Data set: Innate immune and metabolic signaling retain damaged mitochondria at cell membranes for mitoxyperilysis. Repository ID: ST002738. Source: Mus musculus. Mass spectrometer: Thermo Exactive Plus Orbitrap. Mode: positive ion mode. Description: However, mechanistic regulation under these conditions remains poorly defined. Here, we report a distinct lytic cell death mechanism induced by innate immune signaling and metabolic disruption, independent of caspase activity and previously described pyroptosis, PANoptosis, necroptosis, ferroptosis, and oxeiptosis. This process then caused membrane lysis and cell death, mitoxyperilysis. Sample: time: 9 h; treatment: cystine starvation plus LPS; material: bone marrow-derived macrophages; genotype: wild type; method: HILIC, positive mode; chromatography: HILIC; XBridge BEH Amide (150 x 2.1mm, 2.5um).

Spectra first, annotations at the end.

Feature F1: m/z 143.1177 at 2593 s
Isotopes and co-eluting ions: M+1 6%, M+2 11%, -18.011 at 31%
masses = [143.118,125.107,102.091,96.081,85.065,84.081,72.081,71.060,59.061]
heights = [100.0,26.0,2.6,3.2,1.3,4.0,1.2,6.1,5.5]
annotation = ["C7H15N2O+ (precursor)","C7H13N2+","C5H12NO+","C6H10N+","C5H9O+","C5H10N+","C4H10N+","C3H7N2+","C2H7N2+"]
Feature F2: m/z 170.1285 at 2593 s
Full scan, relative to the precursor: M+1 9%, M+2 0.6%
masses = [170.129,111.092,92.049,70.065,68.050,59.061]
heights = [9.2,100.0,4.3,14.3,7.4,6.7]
annotation = ["C8H16N3O+ (precursor)","C6H11N2+","C6H6N+","C4H8N+","C4H6N+","C2H7N2+"]
Feature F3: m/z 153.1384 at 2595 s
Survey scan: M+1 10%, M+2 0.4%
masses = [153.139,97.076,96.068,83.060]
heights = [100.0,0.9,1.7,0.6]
annotation = ["C9H17N2+ (precursor)","C5H9N2+","","C4H7N2+"]
Feature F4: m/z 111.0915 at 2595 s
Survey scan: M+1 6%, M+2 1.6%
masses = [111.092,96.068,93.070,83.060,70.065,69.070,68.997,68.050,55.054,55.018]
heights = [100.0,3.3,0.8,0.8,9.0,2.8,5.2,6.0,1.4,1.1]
annotation = ["C6H11N2+ (precursor)","","","C4H7N2+","C4H8N+","C5H9+","","C4H6N+","C4H7+",""]
Feature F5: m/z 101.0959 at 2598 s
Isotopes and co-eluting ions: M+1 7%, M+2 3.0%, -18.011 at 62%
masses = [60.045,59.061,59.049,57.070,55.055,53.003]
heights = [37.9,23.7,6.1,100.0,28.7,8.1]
annotation = ["","","C3H7O+","C4H9+","C4H7+",""]
Feature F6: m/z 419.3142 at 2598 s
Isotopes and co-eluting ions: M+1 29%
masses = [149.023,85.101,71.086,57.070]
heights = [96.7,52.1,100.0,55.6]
annotation = ["C8H5O3+","C6H13+","C5H11+","C4H9+"]
Feature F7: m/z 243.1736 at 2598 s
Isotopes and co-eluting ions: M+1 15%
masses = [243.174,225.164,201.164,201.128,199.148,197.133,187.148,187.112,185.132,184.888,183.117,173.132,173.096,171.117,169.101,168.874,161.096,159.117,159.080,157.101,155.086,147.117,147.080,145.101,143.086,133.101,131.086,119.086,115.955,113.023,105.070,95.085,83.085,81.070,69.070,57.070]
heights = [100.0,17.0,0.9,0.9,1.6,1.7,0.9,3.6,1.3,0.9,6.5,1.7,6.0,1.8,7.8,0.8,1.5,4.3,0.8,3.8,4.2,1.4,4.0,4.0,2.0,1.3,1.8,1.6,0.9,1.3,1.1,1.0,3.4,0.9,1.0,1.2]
annotation = ["C17H23O+ (precursor)","C17H21+","C15H21+","C14H17O+","C15H19+","C15H17+","C14H19+","C13H15O+","C14H17+","","C14H15+","C13H17+","C12H13O+","C13H15+","C13H13+","","C11H13O+","C12H15+","C11H11O+","C12H13+","C12H11+","C11H15+","C10H11O+","C11H13+","C11H11+","C10H13+","C10H11+","C9H11+","","","C8H9+","C7H11+","C6H11+","C6H9+","C5H9+","C4H9+"]
Feature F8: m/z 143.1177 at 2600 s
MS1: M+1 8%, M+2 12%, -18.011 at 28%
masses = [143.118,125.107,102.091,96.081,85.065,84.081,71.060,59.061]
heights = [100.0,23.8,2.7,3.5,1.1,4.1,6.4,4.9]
annotation = ["C7H15N2O+ (precursor)","C7H13N2+","C5H12NO+","C6H10N+","C5H9O+","C5H10N+","C3H7N2+","C2H7N2+"]
Feature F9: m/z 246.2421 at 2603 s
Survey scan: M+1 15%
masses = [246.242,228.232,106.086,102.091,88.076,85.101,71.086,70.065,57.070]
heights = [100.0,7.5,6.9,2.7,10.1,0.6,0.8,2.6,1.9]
annotation = ["C14H32NO2+ (precursor)","C14H30NO+","","","","C6H13+","C5H11+","","C4H9+"]
Feature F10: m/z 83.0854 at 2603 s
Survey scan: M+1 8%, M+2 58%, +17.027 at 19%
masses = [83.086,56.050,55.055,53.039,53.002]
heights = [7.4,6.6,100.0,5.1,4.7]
annotation = ["C6H11+ (precursor)","","C4H7+","C4H5+",""]
Feature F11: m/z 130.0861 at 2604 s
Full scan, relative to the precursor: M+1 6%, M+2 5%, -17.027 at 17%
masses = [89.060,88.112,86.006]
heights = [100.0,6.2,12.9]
annotation = ["C4H9O2+","",""]
Feature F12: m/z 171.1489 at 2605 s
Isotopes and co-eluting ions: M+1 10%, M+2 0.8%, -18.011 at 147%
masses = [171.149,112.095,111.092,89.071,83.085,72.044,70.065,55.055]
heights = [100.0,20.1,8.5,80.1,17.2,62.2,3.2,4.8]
annotation = ["C9H19N2O+ (precursor)","","C6H11N2+","C3H9N2O+","C6H11+","C3H6NO+","C4H8N+","C4H7+"]
Feature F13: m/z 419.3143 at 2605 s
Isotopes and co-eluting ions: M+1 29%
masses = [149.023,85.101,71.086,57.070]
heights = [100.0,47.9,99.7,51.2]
annotation = ["C8H5O3+","C6H13+","C5H11+","C4H9+"]
Feature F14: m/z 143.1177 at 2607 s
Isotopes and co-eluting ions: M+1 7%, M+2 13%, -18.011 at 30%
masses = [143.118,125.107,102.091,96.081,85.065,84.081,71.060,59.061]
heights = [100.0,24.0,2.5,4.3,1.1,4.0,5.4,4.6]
annotation = ["C7H15N2O+ (precursor)","C7H13N2+","C5H12NO+","C6H10N+","C5H9O+","C5H10N+","C3H7N2+","C2H7N2+"]
Feature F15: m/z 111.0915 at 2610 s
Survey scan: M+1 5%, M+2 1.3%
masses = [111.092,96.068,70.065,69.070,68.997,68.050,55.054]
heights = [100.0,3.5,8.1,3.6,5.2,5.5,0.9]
annotation = ["C6H11N2+ (precursor)","","C4H8N+","C5H9+","","C4H6N+","C4H7+"]
Feature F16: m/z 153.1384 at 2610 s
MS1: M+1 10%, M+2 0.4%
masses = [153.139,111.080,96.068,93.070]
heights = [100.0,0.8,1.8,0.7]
annotation = ["C9H17N2+ (precursor)","","","C7H9+"]
Feature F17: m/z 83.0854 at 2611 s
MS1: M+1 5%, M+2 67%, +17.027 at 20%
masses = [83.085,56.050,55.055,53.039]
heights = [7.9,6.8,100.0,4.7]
annotation = ["C6H11+ (precursor)","","C4H7+","C4H5+"]
Feature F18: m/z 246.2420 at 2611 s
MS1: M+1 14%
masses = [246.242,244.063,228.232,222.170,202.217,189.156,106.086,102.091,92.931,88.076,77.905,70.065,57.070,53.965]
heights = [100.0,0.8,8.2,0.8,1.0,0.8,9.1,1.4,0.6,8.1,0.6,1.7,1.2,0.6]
annotation = ["C14H32NO2+ (precursor)","","C14H30NO+","","C12H28NO+","","","","","","","","C4H9+",""]

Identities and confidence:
F1 (143.1177): The ion is C7H15N2O+. Confidence 0.92.
F2 (170.1285): The ion is C8H16N3O+.
F3 (153.1384): The ion is C9H17N2+. Confidence 0.98.
F4 (111.0915): The ion is C6H11N2+.
F5 (101.0959): Ion C6H13O+, likely [M+H]+ of C6H12O; structure open. Class: Organooxygen compounds. Confidence 0.90.
Structure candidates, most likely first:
  n-Butyl vinyl ether, C=COCCCC as [M+H]+, p=16%
  2-Butoxyethanol, CCCCOCCO as [M+H-H2O]+, p=4%
  1-ethenoxy-2-methylpropane, C=COCC(C)C as [M+H]+, p=4%
  3-methylpentanal, CCC(C)CC=O as [M+H]+, p=3%
  3,3-Dimethylbutyraldehyde, CC(C)(C)CC=O as [M+H]+, p=3%
  something else, p=70%
F6 (419.3142): Precursor ion composition C26H43O4+; no structure assigned.
F7 (243.1736): The ion is C17H23O+.
Structure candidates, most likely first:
  falcarindiol, C=CC(O)C#CC#CC(O)C=CCCCCCCC as [M+H-H2O]+, p=8%
  1,1,4a,6-tetramethyl-2,3,4,9a-tetrahydrofluoren-9-one, Cc1ccc2c(c1)C1(C)CCCC(C)(C)C1C2=O as [M+H]+, p=5%
  something else, p=87%
F8 (143.1177): The ion is C7H15N2O+.
F9 (246.2421): The ion is C14H32NO2+. Confidence 1.00.
F10 (83.0854): The ion is C6H11+.
F11 (130.0861): The ion is C6H12NO2+.
F12 (171.1489): Ion C9H19N2O+, likely [M+H]+ of C9H18N2O; structure open.
Structure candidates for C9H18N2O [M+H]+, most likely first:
  3-Cyclohexyl-1,1-dimethylurea, CN(C)C(=O)NC1CCCCC1, p=28%
  something else, p=72%
F13 (419.3143): Level 4: C26H43O4+.
F14 (143.1177): The ion is C7H15N2O+. Confidence 0.92.
F15 (111.0915): The ion is C6H11N2+. Confidence 0.97.
F16 (153.1384): The ion is C9H17N2+. Confidence 0.92.
F17 (83.0854): The ion is C6H11+. Confidence 0.99.
F18 (246.2420): The ion is C14H32NO2+. Confidence 1.00.
